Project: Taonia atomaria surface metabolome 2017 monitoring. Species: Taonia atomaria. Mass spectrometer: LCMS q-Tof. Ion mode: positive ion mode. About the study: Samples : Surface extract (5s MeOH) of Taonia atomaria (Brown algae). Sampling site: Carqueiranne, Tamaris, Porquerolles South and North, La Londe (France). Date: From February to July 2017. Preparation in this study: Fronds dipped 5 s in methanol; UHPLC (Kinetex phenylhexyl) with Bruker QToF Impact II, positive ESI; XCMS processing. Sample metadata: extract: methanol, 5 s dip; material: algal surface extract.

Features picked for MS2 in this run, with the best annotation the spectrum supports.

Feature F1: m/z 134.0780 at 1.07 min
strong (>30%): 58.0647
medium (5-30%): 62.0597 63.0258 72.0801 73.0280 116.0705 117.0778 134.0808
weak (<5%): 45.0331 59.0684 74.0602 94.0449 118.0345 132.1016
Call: C5H12NO3+; most likely C5H11NO3 as [M+H]+. No structure assigned.
Peak formulas, by exact mass: m/z 134.0808 C5H12NO3+ (precursor) | m/z 116.0705 C5H10NO2+ | m/z 73.0280 C3H5O2+ | m/z 72.0801 C4H10N+ | m/z 62.0597 C2H8NO+ | m/z 58.0647 C3H8N+ | m/z 45.0331 C2H5O+

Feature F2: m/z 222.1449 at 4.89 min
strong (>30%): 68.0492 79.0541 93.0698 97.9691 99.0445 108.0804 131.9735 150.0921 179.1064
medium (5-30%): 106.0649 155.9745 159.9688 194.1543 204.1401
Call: The ion is C13H20NO2+.
Peak formulas, by exact mass: m/z 194.1543 C12H20NO+ | m/z 179.1064 C11H15O2+ | m/z 150.0921 C9H12NO+ | m/z 108.0804 C7H10N+ | m/z 106.0649 C7H8N+ | m/z 99.0445 C5H7O2+ | m/z 93.0698 C7H9+ | m/z 79.0541 C6H7+ | m/z 68.0492 C4H6N+

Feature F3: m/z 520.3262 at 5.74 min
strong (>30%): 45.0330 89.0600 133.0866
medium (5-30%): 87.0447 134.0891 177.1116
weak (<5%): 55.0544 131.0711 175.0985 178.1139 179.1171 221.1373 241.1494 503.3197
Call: Best structure, with high confidence: undecaethylene glycol, OCCOCCOCCOCCOCCOCCOCCOCCOCCOCCOCCO (C22H46O12, [M+NH4]+). Likely class: Organooxygen compounds.
Peak formulas, by exact mass: m/z 177.1116 C8H17O4+ (piece *CCOCCOCCOCCO) | m/z 133.0866 C6H13O3+ (piece *CCOCCOCCO) | m/z 89.0600 C4H9O2+ (piece *CCOCCO) | m/z 87.0447 C4H7O2+ | m/z 45.0330 C2H5O+
Ranked candidates for C22H46O12 [M+NH4]+: 93% undecaethylene glycol, OCCOCCOCCOCCOCCOCCOCCOCCOCCOCCOCCO | 7% none of these
